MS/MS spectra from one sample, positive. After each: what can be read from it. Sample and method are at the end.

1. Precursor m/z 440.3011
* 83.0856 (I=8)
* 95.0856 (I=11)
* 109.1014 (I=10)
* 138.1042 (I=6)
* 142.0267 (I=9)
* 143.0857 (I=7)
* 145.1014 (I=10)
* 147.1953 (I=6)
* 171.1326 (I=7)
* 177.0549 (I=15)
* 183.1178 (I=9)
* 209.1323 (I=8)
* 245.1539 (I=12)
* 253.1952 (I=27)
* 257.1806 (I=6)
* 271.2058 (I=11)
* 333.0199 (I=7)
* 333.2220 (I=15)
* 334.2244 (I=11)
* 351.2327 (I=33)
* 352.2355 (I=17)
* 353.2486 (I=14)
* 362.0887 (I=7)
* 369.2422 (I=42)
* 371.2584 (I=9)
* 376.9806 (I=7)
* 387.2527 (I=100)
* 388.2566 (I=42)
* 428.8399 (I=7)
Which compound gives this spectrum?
Likely formula C24H38O6 ([M+NH4]+, ion C24H42NO6+). Eluted at 233 s.
Annotated peaks: 83.0856 = C6H11+; 95.0856 = C7H11+; 109.1014 = C8H13+; 143.0857 = C11H11+; 145.1014 = C11H13+; 177.0549 = C10H9O3+; 183.1178 = C14H15+; 209.1323 = C16H17+; 351.2327 = C24H31O2+; 369.2422 = C24H33O3+; 387.2527 = C24H35O4+
Candidates for C24H38O6 [M+NH4]+, with the chance of each: 0.07 CC(C=CC(=O)O)C1CCC2C3C(O)C(O)C4CC(O)CCC4(C)C3CC(O)C12C; 0.04 CC(C(=O)CC(=O)O)C1CCC2C3C(O)CC4CC(O)CCC4(C)C3CC(O)C12C (in silico); 0.04 CC(CCC(=O)O)C1CCC2C3C(O)CC4CC(=O)C(O)CC4(C)C3CC(O)C12C; 0.85 none of these

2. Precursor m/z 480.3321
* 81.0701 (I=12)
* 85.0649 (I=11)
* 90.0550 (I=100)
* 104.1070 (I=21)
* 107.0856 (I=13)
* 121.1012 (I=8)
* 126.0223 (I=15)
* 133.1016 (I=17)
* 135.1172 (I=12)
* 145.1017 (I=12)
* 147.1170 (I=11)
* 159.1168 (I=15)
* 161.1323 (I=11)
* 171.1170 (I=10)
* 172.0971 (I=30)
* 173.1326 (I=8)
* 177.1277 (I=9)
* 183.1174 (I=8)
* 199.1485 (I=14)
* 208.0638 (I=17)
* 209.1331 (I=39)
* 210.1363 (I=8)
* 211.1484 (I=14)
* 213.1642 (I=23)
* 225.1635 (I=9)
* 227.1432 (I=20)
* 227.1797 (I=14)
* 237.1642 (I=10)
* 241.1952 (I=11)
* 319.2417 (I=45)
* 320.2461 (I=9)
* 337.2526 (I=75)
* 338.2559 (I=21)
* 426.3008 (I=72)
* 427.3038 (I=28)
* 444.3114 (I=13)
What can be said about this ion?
C27H45NO6, [M+H]+: Ala-CA or an isomer (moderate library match). CC(NC(=O)CCC(C)C1CCC2C3C(O)CC4CC(O)CCC4(C)C3CC(O)C12C)C(=O)O Ambiguous: Ala-aMCA (CC(NC(=O)CCC(C)C1CCC2C3C(O)C(O)C4CC(O)CCC4(C)C3CCC12C)C(=O)O) fits too. Eluted at 238 s.
Annotated peaks: 90.0550 = C3H8NO2+; 107.0856 = C8H11+; 133.1016 = C10H13+; 145.1017 = C11H13+; 147.1170 = C11H15+; 159.1168 = C12H15+; 161.1323 = C12H17+; 171.1170 = C13H15+; 172.0971 = C8H14NO3+; 173.1326 = C13H17+; 183.1174 = C14H15+; 199.1485 = C15H19+; 209.1331 = C16H17+; 211.1484 = C16H19+; 213.1642 = C16H21+; 225.1635 = C17H21+; 227.1432 = C16H19O+; 227.1797 = C17H23+; 237.1642 = C18H21+; 241.1952 = C18H25+; 319.2417 = C24H31+; 337.2526 = C24H33O+; 426.3008 = C27H40NO3+; 444.3114 = C27H42NO4+

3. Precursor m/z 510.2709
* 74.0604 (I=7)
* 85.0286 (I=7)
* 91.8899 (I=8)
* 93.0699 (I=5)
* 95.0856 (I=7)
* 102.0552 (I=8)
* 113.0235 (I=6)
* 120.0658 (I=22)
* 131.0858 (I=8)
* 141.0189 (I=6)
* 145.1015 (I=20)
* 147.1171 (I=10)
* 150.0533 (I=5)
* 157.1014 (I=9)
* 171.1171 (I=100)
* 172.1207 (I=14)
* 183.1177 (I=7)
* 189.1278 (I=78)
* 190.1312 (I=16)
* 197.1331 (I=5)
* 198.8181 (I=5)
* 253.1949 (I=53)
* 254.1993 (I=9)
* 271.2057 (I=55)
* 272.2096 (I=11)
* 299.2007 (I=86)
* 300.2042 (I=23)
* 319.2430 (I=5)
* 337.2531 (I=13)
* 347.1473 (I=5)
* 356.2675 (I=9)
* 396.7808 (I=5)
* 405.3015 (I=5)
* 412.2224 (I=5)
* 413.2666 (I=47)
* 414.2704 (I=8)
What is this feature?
The ion is C26H40NO9+. Eluted at 232 s.
Annotated peaks: 85.0286 = C4H5O2+; 93.0699 = C7H9+; 95.0856 = C7H11+; 113.0235 = C5H5O3+; 131.0858 = C10H11+; 141.0189 = C6H5O4+; 145.1015 = C11H13+; 147.1171 = C11H15+; 157.1014 = C12H13+; 171.1171 = C13H15+; 183.1177 = C14H15+; 189.1278 = C13H17O+; 197.1331 = C15H17+; 253.1949 = C19H25+; 271.2057 = C19H27O+; 299.2007 = C20H27O2+; 319.2430 = C24H31+; 337.2531 = C24H33O+

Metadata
Sample origin: Mus musculus
Acquired on: Q Exactive
Preparation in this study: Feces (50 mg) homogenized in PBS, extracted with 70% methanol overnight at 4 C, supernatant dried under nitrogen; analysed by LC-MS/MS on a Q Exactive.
Sample metadata: material: feces
Title: Mono-Colonized GF Reporter Mice
Keywords: Germ-free, Mouse
Accession: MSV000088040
